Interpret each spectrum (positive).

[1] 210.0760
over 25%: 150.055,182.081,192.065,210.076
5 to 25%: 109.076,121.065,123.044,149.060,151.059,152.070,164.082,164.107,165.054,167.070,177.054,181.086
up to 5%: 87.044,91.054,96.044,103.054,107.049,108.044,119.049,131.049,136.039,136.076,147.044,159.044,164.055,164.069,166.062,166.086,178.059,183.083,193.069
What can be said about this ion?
C10H12NO4+; most likely C10H11NO4 as [M+H]+. No structure assigned. Estimated probability 0.84. tR 0.4 min.
Peak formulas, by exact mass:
- 210.076 = C10H12NO4+ (precursor)
- 192.065 = C10H10NO3+
- 182.081 = C9H12NO3+
- 167.070 = C9H11O3+
- 165.054 = C9H9O3+
- 152.070 = C8H10NO2+
- 150.055 = C8H8NO2+
- 149.060 = C9H9O2+
- 147.044 = C9H7O2+
- 123.044 = C7H7O2+
- 121.065 = C8H9O+
- 108.044 = C6H6NO+

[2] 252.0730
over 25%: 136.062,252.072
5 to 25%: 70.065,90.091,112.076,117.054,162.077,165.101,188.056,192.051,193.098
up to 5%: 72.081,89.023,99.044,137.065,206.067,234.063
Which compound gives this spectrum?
C9H10N5O4+; most likely C9H9N5O4 as [M+H]+. No structure assigned. Estimated probability 0.95. tR 0.5 min.
Peak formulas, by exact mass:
- 252.072 = C9H10N5O4+ (precursor)
- 234.063 = C9H8N5O3+
- 192.051 = C7H6N5O2+
- 188.056 = C8H6N5O+
- 162.077 = C7H8N5+
- 136.062 = C5H6N5+
- 112.076 = C6H10NO+
- 99.044 = C5H7O2+
- 89.023 = C3H5O3+
Structure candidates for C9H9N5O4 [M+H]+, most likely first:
- 2-(6-aminopurin-9-yl)butanedioic acid, Nc1ncnc2c1ncn2C(CC(=O)O)C(=O)O (43%)
- 2-(9H-purin-6-ylamino)butanedioic acid, O=C(O)CC(Nc1ncnc2[nH]cnc12)C(=O)O (33%)
- other (24%)

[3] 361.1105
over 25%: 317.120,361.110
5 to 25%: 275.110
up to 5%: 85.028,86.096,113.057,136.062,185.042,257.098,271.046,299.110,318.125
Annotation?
C13H22NaO10+; most likely C13H22O10 as [M+Na]+. No structure assigned. Estimated probability 0.96. tR 0.5 min.
Peak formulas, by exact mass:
- 361.110 = C13H22NaO10+ (precursor)
- 317.120 = C12H22NaO8+
- 299.110 = C12H20NaO7+
- 275.110 = C10H20NaO7+

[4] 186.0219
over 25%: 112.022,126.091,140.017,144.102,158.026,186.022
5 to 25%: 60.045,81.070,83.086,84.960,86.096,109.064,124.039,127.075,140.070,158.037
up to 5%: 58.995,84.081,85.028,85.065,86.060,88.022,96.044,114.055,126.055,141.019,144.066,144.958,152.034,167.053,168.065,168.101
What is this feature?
C7H8NO3S+; most likely C7H7NO3S as [M+H]+. No structure assigned. Estimated probability 0.90. tR 0.6 min.
Peak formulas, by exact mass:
- 186.022 = C7H8NO3S+ (precursor)
- 158.026 = C6H8NO2S+
- 140.017 = C6H6NOS+
- 124.039 = C6H6NO2+
- 112.022 = C5H6NS+

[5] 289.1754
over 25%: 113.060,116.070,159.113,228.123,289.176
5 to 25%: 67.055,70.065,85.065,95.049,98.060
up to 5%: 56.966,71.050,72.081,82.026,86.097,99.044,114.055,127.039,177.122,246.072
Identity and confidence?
Composition C13H25N2O5+; not identified further. Class: Carboxylic acids and derivatives. Estimated probability 0.93. tR 0.6 min.
Peak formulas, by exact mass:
- 289.176 = C13H25N2O5+ (precursor)
- 228.123 = C11H18NO4+
- 159.113 = C7H15N2O2+
- 127.039 = C6H7O3+
- 116.070 = C5H10NO2+
- 114.055 = C5H8NO2+
- 113.060 = C6H9O2+
- 99.044 = C5H7O2+
- 98.060 = C5H8NO+
- 95.049 = C6H7O+
- 85.065 = C5H9O+
- 72.081 = C4H10N+
- 70.065 = C4H8N+
- 67.055 = C5H7+
Structure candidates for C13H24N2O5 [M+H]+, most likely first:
- CC(=CC(=O)NCCCC(C(=O)O)[N+](C)(C)[O-])CCO (in silico) (11%)
- CC(=CC(=O)N(O)CCCC(C(=O)O)N(C)C)CCO (in silico) (4%)
- other (85%)

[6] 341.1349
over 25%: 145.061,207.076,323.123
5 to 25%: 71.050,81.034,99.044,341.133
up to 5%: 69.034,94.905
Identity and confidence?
C15H21N2O7+; most likely C15H20N2O7 as [M+H]+. No structure assigned. Estimated probability 0.94. tR 0.7 min.
Peak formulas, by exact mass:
- 341.133 = C15H21N2O7+ (precursor)
- 323.123 = C15H19N2O6+
- 207.076 = C10H11N2O3+
- 145.061 = C5H9N2O3+
- 99.044 = C5H7O2+
- 81.034 = C5H5O+
- 71.050 = C4H7O+
- 69.034 = C4H5O+

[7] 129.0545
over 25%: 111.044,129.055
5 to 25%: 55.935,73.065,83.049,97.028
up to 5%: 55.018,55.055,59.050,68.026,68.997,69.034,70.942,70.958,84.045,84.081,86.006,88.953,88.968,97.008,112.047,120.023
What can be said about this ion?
C6H9O3+; most likely C6H8O3 as [M+H]+. No structure assigned. Estimated probability 0.93. tR 0.7 min.
Peak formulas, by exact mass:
- 129.055 = C6H9O3+ (precursor)
- 111.044 = C6H7O2+
- 97.028 = C5H5O2+
- 83.049 = C5H7O+
- 73.065 = C4H9O+
- 69.034 = C4H5O+
- 68.997 = C3HO2+
- 59.050 = C3H7O+
Structure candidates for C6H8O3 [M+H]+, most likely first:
- 4-hydroxy-3-methoxycyclopent-2-en-1-one, COC1=CC(=O)CC1O (29%)
- 5-hydroxy-3-methoxycyclopent-2-en-1-one, COC1=CC(=O)C(O)C1 (10%)
- 4-methoxypenta-2,4-dienoic acid, C=C(C=CC(=O)O)OC (5%)
- 3-hydroxy-2-methoxycyclopent-2-en-1-one, COC1=C(O)CCC1=O (4%)
- other (52%)

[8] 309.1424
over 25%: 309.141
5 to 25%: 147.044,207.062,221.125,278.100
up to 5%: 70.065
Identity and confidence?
C13H22N2NaO5+; most likely C13H22N2O5 as [M+Na]+. No structure assigned. Class: Carboxylic acids and derivatives. Another ion of the same compound would help confirm this. Estimated probability 0.90. tR 0.8 min.
Peak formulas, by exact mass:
- 309.141 = C13H22N2NaO5+ (precursor)
- 278.100 = C12H17NNaO5+
- 221.125 = C10H18N2NaO2+
- 207.062 = C9H12NaO4+
- 147.044 = C9H7O2+
- 70.065 = C4H8N+

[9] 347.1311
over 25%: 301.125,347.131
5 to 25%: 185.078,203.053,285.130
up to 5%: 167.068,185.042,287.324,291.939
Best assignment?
C13H24NaO9+; most likely C13H24O9 as [M+Na]+. No structure assigned. Estimated probability 0.98. tR 0.9 min.
Peak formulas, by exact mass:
- 347.131 = C13H24NaO9+ (precursor)
- 301.125 = C12H22NaO7+
- 285.130 = C12H22NaO6+
- 203.053 = C6H12NaO6+
- 185.078 = C7H14NaO4+
- 185.042 = C6H10NaO5+
- 167.068 = C7H12NaO3+
Structure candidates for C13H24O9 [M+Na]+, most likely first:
- O=C(O)C(O)CCCCCOC1OC(CO)C(O)C(O)C1O (in silico) (11%)
- other (89%)

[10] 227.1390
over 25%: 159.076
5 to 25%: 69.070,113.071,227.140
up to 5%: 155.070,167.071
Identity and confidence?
C11H19N2O3+; most likely C11H18N2O3 as [M+H]+. No structure assigned. Estimated probability 0.73. tR 1.1 min.
Peak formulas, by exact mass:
- 227.140 = C11H19N2O3+ (precursor)
- 159.076 = C6H11N2O3+
- 113.071 = C5H9N2O+
- 69.070 = C5H9+

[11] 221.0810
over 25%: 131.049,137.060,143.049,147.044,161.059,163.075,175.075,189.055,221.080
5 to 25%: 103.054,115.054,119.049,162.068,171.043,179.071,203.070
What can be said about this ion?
Composition C12H13O4+; not identified further. Estimated probability 1.00. tR 1.5 min.
Peak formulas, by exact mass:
- 221.080 = C12H13O4+ (precursor)
- 203.070 = C12H11O3+
- 189.055 = C11H9O3+
- 179.071 = C10H11O3+
- 175.075 = C11H11O2+
- 171.043 = C11H7O2+
- 163.075 = C10H11O2+
- 161.059 = C10H9O2+
- 147.044 = C9H7O2+
- 143.049 = C10H7O+
- 137.060 = C8H9O2+
- 131.049 = C9H7O+
- 119.049 = C8H7O+
- 115.054 = C9H7+
- 103.054 = C8H7+

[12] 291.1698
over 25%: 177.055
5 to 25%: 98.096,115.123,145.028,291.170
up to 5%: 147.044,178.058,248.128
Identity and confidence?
Level 3: related to the [M+H]+ ion of Feruloylputrescine, COc1cc(C=CC(=O)NCCCCN)ccc1O, with +C2H2 (+26.0157 Da). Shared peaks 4, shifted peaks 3. Likely C16H22N2O3, observed as [M+H]+. Suggests C2H2 more (two carbons and a double bond). The scaffold is a hypothesis. tR 2.0 min.
Peak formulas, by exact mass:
- 291.170 = C16H23N2O3+ (precursor)
- 248.128 = C14H18NO3+
- 177.055 = C10H9O3+
- 147.044 = C9H7O2+
- 145.028 = C9H5O2+
- 115.123 = C6H15N2+
- 98.096 = C6H12N+

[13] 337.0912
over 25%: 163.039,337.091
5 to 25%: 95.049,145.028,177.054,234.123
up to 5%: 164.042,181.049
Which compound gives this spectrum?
Composition C16H17O8+; not identified further. Class: Cinnamic acids and derivatives. Estimated probability 1.00. tR 2.0 min.
Peak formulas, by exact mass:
- 337.091 = C16H17O8+ (precursor)
- 177.054 = C10H9O3+
- 163.039 = C9H7O3+
- 145.028 = C9H5O2+
- 95.049 = C6H7O+

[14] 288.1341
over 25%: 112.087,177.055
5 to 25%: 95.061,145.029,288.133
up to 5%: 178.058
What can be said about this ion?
Composition C15H18N3O3+; not identified further. Estimated probability 0.99. tR 2.1 min.
Peak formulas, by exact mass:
- 288.133 = C15H18N3O3+ (precursor)
- 177.055 = C10H9O3+
- 145.029 = C9H5O2+
- 112.087 = C5H10N3+
- 95.061 = C5H7N2+

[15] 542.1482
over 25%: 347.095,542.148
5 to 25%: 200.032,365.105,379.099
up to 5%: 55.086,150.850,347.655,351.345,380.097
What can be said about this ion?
C21H29NNaO14+; most likely C21H29NO14 as [M+Na]+. No structure assigned. Estimated probability 0.92. tR 2.2 min.
Peak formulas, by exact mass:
- 542.148 = C21H29NNaO14+ (precursor)
- 380.097 = C17H18NO9+
- 379.099 = C16H20NaO9+
- 365.105 = C12H22NaO11+
- 347.095 = C12H20NaO10+
- 200.032 = C9H7NNaO3+
Structure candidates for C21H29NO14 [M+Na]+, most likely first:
- COc1ccc2c(c1)OC(OC1OC(COC3OC(CO)C(O)C(O)C3O)C(O)C(O)C1O)C(=O)N2 (in silico) (15%)
- O=C1C(COC2OC(COC3OC(CO)C(O)C(O)C3O)C(O)C(O)C2O)Oc2ccccc2N1O (in silico) (3%)
- other (82%)

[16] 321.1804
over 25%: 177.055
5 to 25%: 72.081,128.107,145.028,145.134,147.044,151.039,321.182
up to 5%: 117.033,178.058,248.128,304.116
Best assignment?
Level 3: related to the [M+H]+ ion of Feruloylputrescine, COc1cc(C=CC(=O)NCCCCN)ccc1O, with +C3H4O (+56.0262 Da). (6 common, 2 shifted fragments) Likely C17H24N2O4, observed as [M+H]+. The formula is firmer than the structure. tR 2.2 min.
Peak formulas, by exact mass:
- 321.182 = C17H25N2O4+ (precursor)
- 248.128 = C14H18NO3+
- 177.055 = C10H9O3+
- 147.044 = C9H7O2+
- 145.134 = C7H17N2O+
- 145.028 = C9H5O2+
- 128.107 = C7H14NO+
- 117.033 = C8H5O+
- 72.081 = C4H10N+

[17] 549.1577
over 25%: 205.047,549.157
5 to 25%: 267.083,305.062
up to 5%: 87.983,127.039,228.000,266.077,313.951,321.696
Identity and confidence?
C24H30NaO13+; most likely C24H30O13 as [M+Na]+. No structure assigned. Estimated probability 0.98. tR 2.3 min.
Peak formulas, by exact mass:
- 549.157 = C24H30NaO13+ (precursor)
- 305.062 = C13H14NaO7+
- 267.083 = C11H16NaO6+
- 205.047 = C9H10NaO4+
- 127.039 = C6H7O3+
Structure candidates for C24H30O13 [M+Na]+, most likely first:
- COc1cc(C(O)C(O)CO)cc(OC)c1OC1OC(COC(=O)c2ccc(O)cc2)C(O)C(O)C1O (in silico) (18%)
- other (82%)

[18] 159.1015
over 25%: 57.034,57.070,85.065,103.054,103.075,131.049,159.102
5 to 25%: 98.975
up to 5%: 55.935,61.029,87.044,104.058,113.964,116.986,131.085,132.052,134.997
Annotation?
Composition C8H15O3+; not identified further. Estimated probability 1.00. tR 2.3 min.
Peak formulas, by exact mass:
- 159.102 = C8H15O3+ (precursor)
- 103.075 = C5H11O2+
- 85.065 = C5H9O+
- 57.070 = C4H9+
- 57.034 = C3H5O+
Structure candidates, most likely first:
- 3-oxopropyl 3-methylbutanoate, CC(C)CC(=O)OCCC=O as [M+H]+ (7%)
- pentanoic acid 2,3-dihydroxy-propyl ester, CCCCC(=O)OCC(O)CO as [M+H-H2O]+ (4%)
- 1,3-dihydroxypropan-2-yl 3-methylbutanoate, CC(C)CC(=O)OC(CO)CO as [M+H-H2O]+ (3%)
- other (86%)

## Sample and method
Source given for the study: C57BL/6N
Mass spectrometer: Q Exactive
Latitude and longitude as deposited: 42.06 N, 87.67 W
Method: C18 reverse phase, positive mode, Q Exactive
Material: rodent bedding
Extract: methanol-water (1:1)
Time: post stress
Project: ONR Primary - Stool
Keywords: sleep, GNPS, ONR, Stool, Metabolomics
